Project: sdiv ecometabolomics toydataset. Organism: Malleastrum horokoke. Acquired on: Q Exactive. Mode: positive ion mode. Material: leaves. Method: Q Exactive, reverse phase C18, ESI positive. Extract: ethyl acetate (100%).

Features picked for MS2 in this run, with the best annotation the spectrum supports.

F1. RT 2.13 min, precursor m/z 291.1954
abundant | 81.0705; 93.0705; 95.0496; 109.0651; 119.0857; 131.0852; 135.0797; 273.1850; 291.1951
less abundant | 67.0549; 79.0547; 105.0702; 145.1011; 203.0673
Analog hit: 8-[3-oxo-2-[(E)-pent-2-enyl]cyclopenten-1-yl]octanoic acid | CCC=CCC1=C(CCCCCCCC(=O)O)CCC1=O | [M+H]+ | delta -2.0157 | -H2. (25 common, 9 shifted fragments) Ion C18H27O3+, neutral C18H26O3. Probably two fewer hydrogens (one more ring or double bond); the site is not known. The formula is firmer than the structure.
Annotated peaks: 79.0547: C6H7+ | 81.0705: C6H9+ | 93.0705: C7H9+ | 95.0496: C6H7O+ | 105.0702: C8H9+ | 109.0651: C7H9O+ | 119.0857: C9H11+ | 131.0852: C10H11+ | 145.1011: C11H13+ | 273.1850: C18H25O2+ loss of H2O | 291.1951: precursor

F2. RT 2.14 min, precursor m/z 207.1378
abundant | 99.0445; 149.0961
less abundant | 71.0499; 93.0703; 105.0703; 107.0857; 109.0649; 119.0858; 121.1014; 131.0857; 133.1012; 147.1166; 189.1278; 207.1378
Ion formula C13H19O2+; adduct and structure open. (p = 0.99).
Annotated peaks: 71.0499: C4H7O+ | 93.0703: C7H9+ | 99.0445: C5H7O2+ | 105.0703: C8H9+ | 107.0857: C8H11+ | 109.0649: C7H9O+ loss of C6H10O | 119.0858: C9H11+ loss of C4H8O2 | 121.1014: C9H13+ loss of C4H6O2 | 131.0857: C10H11+ loss of C3H8O2 | 133.1012: C10H13+ loss of C3H6O2 | 147.1166: C11H15+ loss of C2H4O2 | 149.0961: C10H13O+ loss of C3H6O | 189.1278: C13H17O+ loss of H2O | 207.1378: precursor

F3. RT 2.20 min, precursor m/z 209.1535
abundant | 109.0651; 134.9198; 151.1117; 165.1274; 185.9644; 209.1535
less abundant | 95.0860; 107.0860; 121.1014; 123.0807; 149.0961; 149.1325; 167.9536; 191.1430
Ion formula C13H21O2+; adduct and structure open. (p = 0.99).
Annotated peaks: 95.0860: C7H11+ | 107.0860: C8H11+ | 109.0651: C7H9O+ | 121.1014: C9H13+ loss of C4H8O2 | 123.0807: C8H11O+ loss of C5H10O | 149.0961: C10H13O+ loss of C3H8O | 149.1325: C11H17+ loss of C2H4O2 | 151.1117: C10H15O+ loss of C3H6O | 165.1274: C11H17O+ loss of C2H4O | 191.1430: C13H19O+ loss of H2O | 209.1535: precursor

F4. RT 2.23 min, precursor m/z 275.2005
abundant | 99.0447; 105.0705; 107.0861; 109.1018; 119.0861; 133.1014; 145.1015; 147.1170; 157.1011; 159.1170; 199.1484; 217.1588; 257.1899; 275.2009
Ion formula C18H27O2+; adduct and structure open. (p = 1.00).
Annotated peaks: 99.0447: C5H7O2+ | 105.0705: C8H9+ | 107.0861: C8H11+ | 109.1018: C8H13+ | 119.0861: C9H11+ | 133.1014: C10H13+ | 145.1015: C11H13+ | 147.1170: C11H15+ | 157.1011: C12H13+ | 159.1170: C12H15+ | 199.1484: C15H19+ loss of C3H8O2 | 217.1588: C15H21O+ loss of C3H6O | 257.1899: C18H25O+ loss of H2O | 275.2009: precursor
Chance of each structure for C18H26O2 [M+H]+: CC(=O)C=CC=C(C)C=CC1=C(C)C(O)CCC1(C)C (0.08) | Apo-13-zeaxanthinone, CC(=O)C=CC=C(C)C=CC1=C(C)CC(O)CC1(C)C (0.04) | not listed (0.88)

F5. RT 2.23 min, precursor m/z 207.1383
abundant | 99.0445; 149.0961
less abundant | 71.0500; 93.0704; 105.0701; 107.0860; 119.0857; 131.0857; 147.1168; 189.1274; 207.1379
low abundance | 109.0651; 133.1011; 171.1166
Ion formula C13H19O2+; adduct and structure open. (p = 0.99).
Annotated peaks: 71.0500: C4H7O+ | 93.0704: C7H9+ | 99.0445: C5H7O2+ | 105.0701: C8H9+ | 107.0860: C8H11+ | 109.0651: C7H9O+ loss of C6H10O | 119.0857: C9H11+ loss of C4H8O2 | 131.0857: C10H11+ loss of C3H8O2 | 133.1011: C10H13+ loss of C3H6O2 | 147.1168: C11H15+ loss of C2H4O2 | 149.0961: C10H13O+ loss of C3H6O | 171.1166: C13H15+ loss of 2 H2O | 189.1274: C13H17O+ loss of H2O | 207.1379: precursor

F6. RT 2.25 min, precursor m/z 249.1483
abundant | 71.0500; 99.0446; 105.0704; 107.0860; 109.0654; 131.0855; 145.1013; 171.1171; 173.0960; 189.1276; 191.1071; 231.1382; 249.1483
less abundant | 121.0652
Ion formula C15H21O3+; adduct and structure open. (p = 1.00).
Annotated peaks: 71.0500: C4H7O+ | 99.0446: C5H7O2+ | 105.0704: C8H9+ | 107.0860: C8H11+ | 109.0654: C7H9O+ | 121.0652: C8H9O+ | 131.0855: C10H11+ | 145.1013: C11H13+ | 171.1171: C13H15+ loss of C2H6O3 | 173.0960: C12H13O+ loss of C3H8O2 | 189.1276: C13H17O+ loss of C2H4O2 | 191.1071: C12H15O2+ loss of C3H6O | 231.1382: C15H19O2+ loss of H2O | 249.1483: precursor

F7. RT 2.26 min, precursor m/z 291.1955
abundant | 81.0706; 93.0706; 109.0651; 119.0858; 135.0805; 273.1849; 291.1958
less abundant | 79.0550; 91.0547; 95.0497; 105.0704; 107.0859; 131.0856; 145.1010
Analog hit: 8-[3-oxo-2-[(E)-pent-2-enyl]cyclopenten-1-yl]octanoic acid | CCC=CCC1=C(CCCCCCCC(=O)O)CCC1=O | [M+H]+ | delta -2.0157 | -H2. 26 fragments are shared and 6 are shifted. Formula C18H26O3, [M+H]+. Suggests two fewer hydrogens (one more ring or double bond). The formula is firmer than the structure.
Annotated peaks: 79.0550: C6H7+ | 81.0706: C6H9+ | 91.0547: C7H7+ | 93.0706: C7H9+ | 95.0497: C6H7O+ | 105.0704: C8H9+ | 107.0859: C8H11+ | 109.0651: C7H9O+ | 119.0858: C9H11+ | 131.0856: C10H11+ | 135.0805: C9H11O+ | 145.1010: C11H13+ | 273.1849: C18H25O2+ loss of H2O | 291.1958: precursor

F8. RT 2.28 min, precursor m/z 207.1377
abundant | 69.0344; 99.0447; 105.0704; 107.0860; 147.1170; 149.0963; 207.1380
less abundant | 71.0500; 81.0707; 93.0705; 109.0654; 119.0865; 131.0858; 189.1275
Ion formula C13H19O2+; adduct and structure open. (p = 0.99).
Annotated peaks: 69.0344: C4H5O+ | 71.0500: C4H7O+ | 81.0707: C6H9+ | 93.0705: C7H9+ | 99.0447: C5H7O2+ | 105.0704: C8H9+ | 107.0860: C8H11+ | 109.0654: C7H9O+ loss of C6H10O | 119.0865: C9H11+ loss of C4H8O2 | 131.0858: C10H11+ loss of C3H8O2 | 147.1170: C11H15+ loss of C2H4O2 | 149.0963: C10H13O+ loss of C3H6O | 189.1275: C13H17O+ loss of H2O | 207.1380: precursor

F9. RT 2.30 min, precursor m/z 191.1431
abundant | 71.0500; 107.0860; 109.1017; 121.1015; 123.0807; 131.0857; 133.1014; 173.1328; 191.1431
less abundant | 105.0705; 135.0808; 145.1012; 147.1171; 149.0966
Ion formula C13H19O+; adduct and structure open. (p = 1.00).
Annotated peaks: 71.0500: C4H7O+ | 105.0705: C8H9+ loss of C5H10O | 107.0860: C8H11+ loss of C5H8O | 109.1017: C8H13+ loss of C5H6O | 121.1015: C9H13+ loss of C4H6O | 123.0807: C8H11O+ loss of C5H8 | 131.0857: C10H11+ loss of C3H8O | 133.1014: C10H13+ loss of C3H6O | 135.0808: C9H11O+ loss of C4H8 | 145.1012: C11H13+ loss of C2H6O | 147.1171: C11H15+ loss of C2H4O | 149.0966: C10H13O+ loss of C3H6 | 173.1328: C13H17+ loss of H2O | 191.1431: precursor

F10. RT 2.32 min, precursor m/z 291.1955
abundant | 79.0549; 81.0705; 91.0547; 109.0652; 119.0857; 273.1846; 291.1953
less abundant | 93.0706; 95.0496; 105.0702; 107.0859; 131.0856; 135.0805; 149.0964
Ion formula C18H27O3+; adduct and structure open. (p = 1.00).
Annotated peaks: 79.0549: C6H7+ | 81.0705: C6H9+ | 91.0547: C7H7+ | 93.0706: C7H9+ | 95.0496: C6H7O+ | 105.0702: C8H9+ | 107.0859: C8H11+ | 109.0652: C7H9O+ | 119.0857: C9H11+ | 131.0856: C10H11+ | 135.0805: C9H11O+ | 149.0964: C10H13O+ | 273.1846: C18H25O2+ loss of H2O | 291.1953: precursor

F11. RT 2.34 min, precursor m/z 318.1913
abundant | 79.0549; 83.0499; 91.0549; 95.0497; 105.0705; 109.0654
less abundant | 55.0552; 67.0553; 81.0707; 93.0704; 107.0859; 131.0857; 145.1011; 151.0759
Ion formula C15H28NO6+; adduct and structure open. This ion alone may not settle the call. (p = 0.98).
Annotated peaks: 55.0552: C4H7+ | 67.0553: C5H7+ | 79.0549: C6H7+ | 81.0707: C6H9+ | 83.0499: C5H7O+ | 91.0549: C7H7+ | 93.0704: C7H9+ | 95.0497: C6H7O+ | 105.0705: C8H9+ | 107.0859: C8H11+ | 109.0654: C7H9O+ | 131.0857: C10H11+ | 145.1011: C11H13+ | 151.0759: C9H11O2+

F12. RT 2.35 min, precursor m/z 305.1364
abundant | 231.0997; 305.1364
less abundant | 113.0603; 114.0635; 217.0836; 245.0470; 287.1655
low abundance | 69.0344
C15H22NaO5+; most likely C15H22O5 as [M+Na]+. No structure assigned. (p = 1.00).
Annotated peaks: 69.0344: C4H5O+ | 113.0603: C6H9O2+ | 217.0836: C11H14NaO3+ loss of C4H8O2 | 231.0997: C12H16NaO3+ loss of C3H6O2 | 305.1364: precursor
Chance of each structure for C15H22O5 [M+Na]+: artemisinin, CC1CCC2C(C)C(=O)OC3OC4(C)CCC1C32OO4 (0.20) | CC(C=CC1(O)C2(C)COC1(C)CC(O)C2)=CC(=O)O (0.06) | CC1C(O)CCC2=CC(=O)C3(C(C)(O)CO)OC3C21C (0.04) | not listed (0.70)

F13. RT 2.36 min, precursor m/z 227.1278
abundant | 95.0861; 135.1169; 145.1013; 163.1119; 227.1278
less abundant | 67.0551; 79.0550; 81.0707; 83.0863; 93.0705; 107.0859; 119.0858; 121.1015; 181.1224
C12H19O4+; most likely C12H18O4 as [M+H]+. No structure assigned. (p = 0.92).
Annotated peaks: 67.0551: C5H7+ | 79.0550: C6H7+ | 81.0707: C6H9+ | 83.0863: C6H11+ | 93.0705: C7H9+ | 95.0861: C7H11+ | 107.0859: C8H11+ | 119.0858: C9H11+ | 121.1015: C9H13+ | 135.1169: C10H15+ loss of C2H4O4 | 145.1013: C11H13+ loss of CH6O4 | 163.1119: C11H15O+ loss of CH2O2 + H2O | 181.1224: C11H17O2+ loss of CH2O2 | 227.1278: precursor

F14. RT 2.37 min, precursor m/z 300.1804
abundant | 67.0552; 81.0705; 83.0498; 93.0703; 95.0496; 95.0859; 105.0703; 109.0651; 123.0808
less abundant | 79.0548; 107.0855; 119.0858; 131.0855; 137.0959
C15H26NO5+; most likely C15H22O5 as [M+NH4]+. No structure assigned. (p = 0.97).
Annotated peaks: 67.0552: C5H7+ | 79.0548: C6H7+ | 81.0705: C6H9+ | 83.0498: C5H7O+ | 93.0703: C7H9+ | 95.0496: C6H7O+ | 95.0859: C7H11+ | 105.0703: C8H9+ | 107.0855: C8H11+ | 109.0651: C7H9O+ | 119.0858: C9H11+ | 123.0808: C8H11O+ | 131.0855: C10H11+ | 137.0959: C9H13O+

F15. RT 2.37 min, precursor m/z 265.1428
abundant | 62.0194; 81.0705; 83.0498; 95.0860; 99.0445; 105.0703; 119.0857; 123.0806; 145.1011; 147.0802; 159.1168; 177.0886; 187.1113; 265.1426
Ion formula C15H21O4+; adduct and structure open. (p = 1.00).
Annotated peaks: 81.0705: C6H9+ | 83.0498: C5H7O+ | 95.0860: C7H11+ | 99.0445: C5H7O2+ | 105.0703: C8H9+ | 119.0857: C9H11+ | 123.0806: C8H11O+ | 145.1011: C11H13+ | 147.0802: C10H11O+ | 159.1168: C12H15+ | 265.1426: precursor

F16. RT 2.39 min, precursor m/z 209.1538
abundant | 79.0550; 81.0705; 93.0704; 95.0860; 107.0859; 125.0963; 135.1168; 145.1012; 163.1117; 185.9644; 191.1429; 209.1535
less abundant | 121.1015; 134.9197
Ion formula C13H21O2+; adduct and structure open. (p = 1.00).
Annotated peaks: 79.0550: C6H7+ | 81.0705: C6H9+ | 93.0704: C7H9+ | 95.0860: C7H11+ | 107.0859: C8H11+ | 121.1015: C9H13+ loss of C4H8O2 | 125.0963: C8H13O+ loss of C5H8O | 135.1168: C10H15+ loss of C3H6O2 | 145.1012: C11H13+ loss of C2H8O2 | 163.1117: C11H15O+ loss of C2H6O | 191.1429: C13H19O+ loss of H2O | 209.1535: precursor

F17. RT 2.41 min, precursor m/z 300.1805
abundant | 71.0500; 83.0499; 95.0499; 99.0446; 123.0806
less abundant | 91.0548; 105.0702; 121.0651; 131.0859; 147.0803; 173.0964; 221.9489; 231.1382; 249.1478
C15H26NO5+; most likely C15H22O5 as [M+NH4]+. No structure assigned. (p = 0.98).
Annotated peaks: 71.0500: C4H7O+ | 83.0499: C5H7O+ | 91.0548: C7H7+ | 95.0499: C6H7O+ | 99.0446: C5H7O2+ | 105.0702: C8H9+ | 121.0651: C8H9O+ | 123.0806: C8H11O+ | 131.0859: C10H11+ | 147.0803: C10H11O+ | 173.0964: C12H13O+

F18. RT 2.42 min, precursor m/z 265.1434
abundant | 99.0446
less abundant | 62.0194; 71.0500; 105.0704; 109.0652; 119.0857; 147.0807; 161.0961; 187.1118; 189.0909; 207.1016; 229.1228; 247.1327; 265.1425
Ion formula C15H21O4+; adduct and structure open. (p = 1.00).
Annotated peaks: 71.0500: C4H7O+ | 99.0446: C5H7O2+ | 105.0704: C8H9+ | 109.0652: C7H9O+ | 119.0857: C9H11+ | 147.0807: C10H11O+ | 161.0961: C11H13O+ | 187.1118: C13H15O+ loss of C2H6O3 | 189.0909: C12H13O2+ loss of C3H8O2 | 207.1016: C12H15O3+ loss of C3H6O | 229.1228: C15H17O2+ loss of 2 H2O | 247.1327: C15H19O3+ loss of H2O | 265.1425: precursor

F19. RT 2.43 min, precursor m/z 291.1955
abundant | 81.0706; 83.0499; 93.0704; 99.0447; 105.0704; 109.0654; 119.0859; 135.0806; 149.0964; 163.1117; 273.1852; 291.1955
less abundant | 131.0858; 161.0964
Ion formula C18H27O3+; adduct and structure open. (p = 1.00).
Annotated peaks: 81.0706: C6H9+ | 83.0499: C5H7O+ | 93.0704: C7H9+ | 99.0447: C5H7O2+ | 105.0704: C8H9+ | 109.0654: C7H9O+ | 119.0859: C9H11+ | 131.0858: C10H11+ | 135.0806: C9H11O+ | 149.0964: C10H13O+ | 161.0964: C11H13O+ | 163.1117: C11H15O+ | 273.1852: C18H25O2+ loss of H2O | 291.1955: precursor

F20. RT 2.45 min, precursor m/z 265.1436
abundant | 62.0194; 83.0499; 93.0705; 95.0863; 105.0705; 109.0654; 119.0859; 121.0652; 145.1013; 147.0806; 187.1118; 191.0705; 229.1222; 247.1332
Ion formula C15H21O4+; adduct and structure open. (p = 1.00).
Annotated peaks: 83.0499: C5H7O+ | 93.0705: C7H9+ | 95.0863: C7H11+ | 105.0705: C8H9+ | 109.0654: C7H9O+ | 119.0859: C9H11+ | 121.0652: C8H9O+ | 145.1013: C11H13+ | 147.0806: C10H11O+ | 187.1118: C13H15O+ loss of C2H6O3 | 191.0705: C11H11O3+ loss of C4H10O | 229.1222: C15H17O2+ loss of 2 H2O | 247.1332: C15H19O3+ loss of H2O

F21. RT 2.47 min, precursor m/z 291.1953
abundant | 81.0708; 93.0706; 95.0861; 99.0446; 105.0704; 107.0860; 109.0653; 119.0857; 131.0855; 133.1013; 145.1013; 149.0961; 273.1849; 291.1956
Ion formula C18H27O3+; adduct and structure open. (p = 1.00).
Annotated peaks: 81.0708: C6H9+ | 93.0706: C7H9+ | 95.0861: C7H11+ | 99.0446: C5H7O2+ | 105.0704: C8H9+ | 107.0860: C8H11+ | 109.0653: C7H9O+ | 119.0857: C9H11+ | 131.0855: C10H11+ | 133.1013: C10H13+ | 145.1013: C11H13+ | 149.0961: C10H13O+ | 273.1849: C18H25O2+ loss of H2O | 291.1956: precursor

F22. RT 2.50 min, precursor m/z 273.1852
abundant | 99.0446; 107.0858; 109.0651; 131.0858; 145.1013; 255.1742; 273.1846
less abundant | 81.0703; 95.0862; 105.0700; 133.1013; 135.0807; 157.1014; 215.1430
Ion formula C18H25O2+; adduct and structure open. (p = 1.00).
Annotated peaks: 81.0703: C6H9+ | 95.0862: C7H11+ | 99.0446: C5H7O2+ | 105.0700: C8H9+ | 107.0858: C8H11+ | 109.0651: C7H9O+ | 131.0858: C10H11+ | 133.1013: C10H13+ | 135.0807: C9H11O+ | 145.1013: C11H13+ | 157.1014: C12H13+ | 215.1430: C15H19O+ loss of C3H6O | 255.1742: C18H23O+ loss of H2O | 273.1846: precursor

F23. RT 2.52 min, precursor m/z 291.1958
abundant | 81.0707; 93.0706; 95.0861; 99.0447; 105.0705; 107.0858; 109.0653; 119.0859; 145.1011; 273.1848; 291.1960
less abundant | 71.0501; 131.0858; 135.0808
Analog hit: nandrolone | CC12CCC3C4=C(CCC3C1CCC2O)CC(=O)CC4 | [M+H]+ | delta +15.9949 | +O. 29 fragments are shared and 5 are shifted. Ion C18H27O3+, neutral C18H26O3. Suggests an extra oxygen (hydroxylated or oxidized form). The link is tentative.
Annotated peaks: 81.0707: C6H9+ | 93.0706: C7H9+ | 95.0861: C7H11+ | 99.0447: C5H7O2+ | 105.0705: C8H9+ | 107.0858: C8H11+ | 109.0653: C7H9O+ | 119.0859: C9H11+ | 131.0858: C10H11+ | 135.0808: C9H11O+ | 145.1011: C11H13+ | 273.1848: C18H25O2+ loss of H2O | 291.1960: precursor

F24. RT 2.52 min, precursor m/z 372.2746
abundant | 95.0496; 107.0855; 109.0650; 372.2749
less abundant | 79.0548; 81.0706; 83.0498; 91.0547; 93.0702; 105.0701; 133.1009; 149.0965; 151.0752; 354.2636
Ion formula C20H38NO5+; adduct and structure open. (p = 1.00).
Annotated peaks: 79.0548: C6H7+ | 81.0706: C6H9+ | 83.0498: C5H7O+ | 91.0547: C7H7+ | 93.0702: C7H9+ | 95.0496: C6H7O+ | 105.0701: C8H9+ | 107.0855: C8H11+ | 109.0650: C7H9O+ | 133.1009: C10H13+ | 149.0965: C10H13O+ | 151.0752: C9H11O2+ | 354.2636: C20H36NO4+ loss of H2O | 372.2749: precursor

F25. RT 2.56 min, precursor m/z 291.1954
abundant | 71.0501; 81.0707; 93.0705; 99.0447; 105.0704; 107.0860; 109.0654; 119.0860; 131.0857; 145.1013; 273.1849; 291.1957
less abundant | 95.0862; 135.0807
Ion formula C18H27O3+; adduct and structure open. (p = 1.00).
Annotated peaks: 71.0501: C4H7O+ | 81.0707: C6H9+ | 93.0705: C7H9+ | 95.0862: C7H11+ | 99.0447: C5H7O2+ | 105.0704: C8H9+ | 107.0860: C8H11+ | 109.0654: C7H9O+ | 119.0860: C9H11+ | 131.0857: C10H11+ | 135.0807: C9H11O+ | 145.1013: C11H13+ | 273.1849: C18H25O2+ loss of H2O | 291.1957: precursor

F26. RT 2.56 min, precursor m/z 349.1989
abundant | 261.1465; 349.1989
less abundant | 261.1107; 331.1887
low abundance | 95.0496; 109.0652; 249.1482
C18H30NaO5+; most likely C18H30O5 as [M+Na]+. No structure assigned. (p = 0.94).
Annotated peaks: 95.0496: C6H7O+ | 109.0652: C7H9O+ | 261.1107: C13H18NaO4+ loss of C5H12O | 261.1465: C14H22NaO3+ loss of C4H8O2 | 331.1887: C18H28NaO4+ loss of H2O | 349.1989: precursor

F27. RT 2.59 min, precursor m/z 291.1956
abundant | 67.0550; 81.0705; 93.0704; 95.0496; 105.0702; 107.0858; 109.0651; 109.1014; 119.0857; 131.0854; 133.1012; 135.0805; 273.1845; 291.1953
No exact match. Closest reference: Trestolone, CC1C=C2CC(=O)CCC2C2CCC3(C)C(O)CCC3C12 ([M+H]+ 289.2162), shifted by +1.9793 (+O -CH2). (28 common, 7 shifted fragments) Formula C18H26O3, [M+H]+. Treat the relationship as a lead only.
Annotated peaks: 67.0550: C5H7+ | 81.0705: C6H9+ | 93.0704: C7H9+ | 95.0496: C6H7O+ | 105.0702: C8H9+ | 107.0858: C8H11+ | 109.0651: C7H9O+ | 109.1014: C8H13+ | 119.0857: C9H11+ | 131.0854: C10H11+ | 133.1012: C10H13+ | 135.0805: C9H11O+ | 273.1845: C18H25O2+ loss of H2O | 291.1953: precursor

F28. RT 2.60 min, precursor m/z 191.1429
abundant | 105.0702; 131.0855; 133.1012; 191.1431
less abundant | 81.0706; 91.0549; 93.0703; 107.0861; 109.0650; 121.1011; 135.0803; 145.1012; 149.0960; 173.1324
Ion formula C13H19O+; adduct and structure open. (p = 1.00).
Annotated peaks: 81.0706: C6H9+ | 91.0549: C7H7+ | 93.0703: C7H9+ loss of C6H10O | 105.0702: C8H9+ loss of C5H10O | 107.0861: C8H11+ loss of C5H8O | 109.0650: C7H9O+ loss of C6H10 | 121.1011: C9H13+ loss of C4H6O | 131.0855: C10H11+ loss of C3H8O | 133.1012: C10H13+ loss of C3H6O | 135.0803: C9H11O+ loss of C4H8 | 145.1012: C11H13+ loss of C2H6O | 149.0960: C10H13O+ loss of C3H6 | 173.1324: C13H17+ loss of H2O | 191.1431: precursor

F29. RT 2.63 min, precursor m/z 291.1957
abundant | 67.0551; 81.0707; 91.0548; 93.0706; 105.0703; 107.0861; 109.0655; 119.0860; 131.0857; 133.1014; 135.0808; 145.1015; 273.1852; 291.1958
Ion formula C18H27O3+; adduct and structure open. (p = 1.00).
Annotated peaks: 67.0551: C5H7+ | 81.0707: C6H9+ | 91.0548: C7H7+ | 93.0706: C7H9+ | 105.0703: C8H9+ | 107.0861: C8H11+ | 109.0655: C7H9O+ | 119.0860: C9H11+ | 131.0857: C10H11+ | 133.1014: C10H13+ | 135.0808: C9H11O+ | 145.1015: C11H13+ | 273.1852: C18H25O2+ loss of H2O | 291.1958: precursor

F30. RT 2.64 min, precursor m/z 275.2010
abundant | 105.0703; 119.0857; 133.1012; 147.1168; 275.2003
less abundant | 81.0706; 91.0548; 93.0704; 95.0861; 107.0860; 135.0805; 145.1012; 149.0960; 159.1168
Ion formula C18H27O2+; adduct and structure open. Likely class: Fatty Acyls. (p = 1.00).
Annotated peaks: 81.0706: C6H9+ | 91.0548: C7H7+ | 93.0704: C7H9+ | 95.0861: C7H11+ | 105.0703: C8H9+ | 107.0860: C8H11+ | 119.0857: C9H11+ | 133.1012: C10H13+ | 135.0805: C9H11O+ | 145.1012: C11H13+ | 147.1168: C11H15+ | 149.0960: C10H13O+ | 159.1168: C12H15+ | 275.2003: precursor
